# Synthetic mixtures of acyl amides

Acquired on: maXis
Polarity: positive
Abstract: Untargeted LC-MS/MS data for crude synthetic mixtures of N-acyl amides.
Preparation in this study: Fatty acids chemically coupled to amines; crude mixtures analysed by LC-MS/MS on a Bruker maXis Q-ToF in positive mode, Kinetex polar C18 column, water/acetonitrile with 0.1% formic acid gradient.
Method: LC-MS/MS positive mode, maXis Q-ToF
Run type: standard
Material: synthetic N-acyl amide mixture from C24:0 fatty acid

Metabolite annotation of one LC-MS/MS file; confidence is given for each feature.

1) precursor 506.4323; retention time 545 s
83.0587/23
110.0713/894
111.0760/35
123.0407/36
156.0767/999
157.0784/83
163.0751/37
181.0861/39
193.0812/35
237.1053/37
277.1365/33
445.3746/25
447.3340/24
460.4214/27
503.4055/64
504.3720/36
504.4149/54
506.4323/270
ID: Level 2: C30H55N3O3 | [M+H]+ | CCCCCCCCCCCCCCCCCCCCCCCC(=O)NC(Cc1ncc[nH]1)C(=O)O Chain, branch and double-bond positions are not determined.
Assigned peaks: 110.0713 C5H8N3+; 156.0767 C6H10N3O2+; 506.4323 C30H56N3O3+ (precursor)

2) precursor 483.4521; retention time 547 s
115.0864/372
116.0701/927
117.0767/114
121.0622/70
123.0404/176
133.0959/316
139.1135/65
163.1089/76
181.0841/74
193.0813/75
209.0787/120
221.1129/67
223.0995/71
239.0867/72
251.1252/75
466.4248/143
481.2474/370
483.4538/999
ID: Level 2: Ornithine-C24:0 | C29H58N2O3 | [M+H]+ | CCCCCCCCCCCCCCCCCCCCCCCC(=O)NC(CCCN)C(=O)O Chain, branch and double-bond positions are not determined.
Assigned peaks: 115.0864 C5H11N2O+; 116.0701 C5H10NO2+; 133.0959 C5H13N2O2+; 466.4248 C29H56NO3+ (loss of NH3); 483.4538 C29H59N2O3+ (precursor)

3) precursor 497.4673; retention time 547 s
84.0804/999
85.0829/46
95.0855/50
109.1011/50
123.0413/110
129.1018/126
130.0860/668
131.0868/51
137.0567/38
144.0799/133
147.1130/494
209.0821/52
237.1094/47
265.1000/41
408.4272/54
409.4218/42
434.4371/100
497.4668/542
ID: C30H60N2O3, seen as [M+H]+. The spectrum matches Lys-C24:0, C(CCC)CCCCCCCCCCCCCCCCCCCC(=O)NC(CCCCN)C(=O)O (MSI level 2). Chain isomers are possible.
Assigned peaks: 84.0804 C5H10N+; 95.0855 C7H11+; 109.1011 C8H13+; 129.1018 C6H13N2O+; 130.0860 C6H12NO2+; 144.0799 C10H10N+; 147.1130 C6H15N2O2+; 497.4668 C30H61N2O3+ (precursor)

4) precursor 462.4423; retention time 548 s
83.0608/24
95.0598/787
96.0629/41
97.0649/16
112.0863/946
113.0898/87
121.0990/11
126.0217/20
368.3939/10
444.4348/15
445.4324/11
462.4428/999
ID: Ion formula C29H56N3O+; adduct and structure open. (p = 1.00).
Assigned peaks: 95.0598 C5H7N2+; 112.0863 C5H10N3+; 462.4428 C29H56N3O+ (precursor)

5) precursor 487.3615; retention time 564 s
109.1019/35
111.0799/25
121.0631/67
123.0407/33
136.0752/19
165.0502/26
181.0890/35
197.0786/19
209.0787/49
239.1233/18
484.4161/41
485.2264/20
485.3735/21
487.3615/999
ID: No confident match or formula.

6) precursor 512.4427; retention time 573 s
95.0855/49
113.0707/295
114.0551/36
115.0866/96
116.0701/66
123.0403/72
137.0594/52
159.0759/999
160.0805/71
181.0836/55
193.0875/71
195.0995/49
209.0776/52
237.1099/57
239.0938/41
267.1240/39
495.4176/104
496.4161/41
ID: C29H57N3O4, [M+H]+: CCCCCCCCCCCCCCCCCCCCCCC(=O)NC(CCCNC(N)=O)C(=O)O or an isomer (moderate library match). Chain isomers are possible.
Assigned peaks: 95.0855 C7H11+; 113.0707 C5H9N2O+; 114.0551 C5H8NO2+; 115.0866 C5H11N2O+; 116.0701 C5H10NO2+; 159.0759 C6H11N2O3+

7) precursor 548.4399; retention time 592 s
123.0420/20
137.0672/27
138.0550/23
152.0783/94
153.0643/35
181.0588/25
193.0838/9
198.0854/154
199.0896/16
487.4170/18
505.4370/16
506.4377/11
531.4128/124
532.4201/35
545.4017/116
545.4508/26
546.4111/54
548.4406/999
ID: Ion C30H59N3NaO4+, likely [M+Na]+ of C30H59N3O4; structure open. (p = 0.91).
Assigned peaks: 137.0672 C5H10N2NaO+; 138.0550 C7H8NO2+; 152.0783 C5H11N3NaO+; 531.4128 C30H56N2NaO4+ (loss of NH3); 548.4406 C30H59N3NaO4+ (precursor)
Ranked candidates for C30H59N3O4 [M+Na]+: 5-(carbamoylamino)-2-(tetracosanoylamino)pentanoic acid, CCCCCCCCCCCCCCCCCCCCCCCC(=O)NC(CCCNC(N)=O)C(=O)O (in silico) 0.19; none of these 0.81

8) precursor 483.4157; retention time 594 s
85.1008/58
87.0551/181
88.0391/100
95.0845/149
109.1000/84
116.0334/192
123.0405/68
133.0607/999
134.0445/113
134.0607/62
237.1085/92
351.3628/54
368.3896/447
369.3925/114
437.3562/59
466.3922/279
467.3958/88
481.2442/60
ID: Ion C28H55N2O4+, likely [M+H]+ of C28H54N2O4; structure open. (p = 0.98).
Assigned peaks: 85.1008 C6H13+; 87.0551 C3H7N2O+; 88.0391 C3H6NO2+; 95.0845 C7H11+; 109.1000 C8H13+; 116.0334 C4H6NO3+; 133.0607 C4H9N2O3+; 134.0445 C4H8NO4+
Ranked candidates for C28H54N2O4 [M+H]+: 4-amino-4-oxo-2-(tetracosanoylamino)butanoic acid, CCCCCCCCCCCCCCCCCCCCCCCC(=O)NC(CC(N)=O)C(=O)O (in silico) 0.12; none of these 0.88
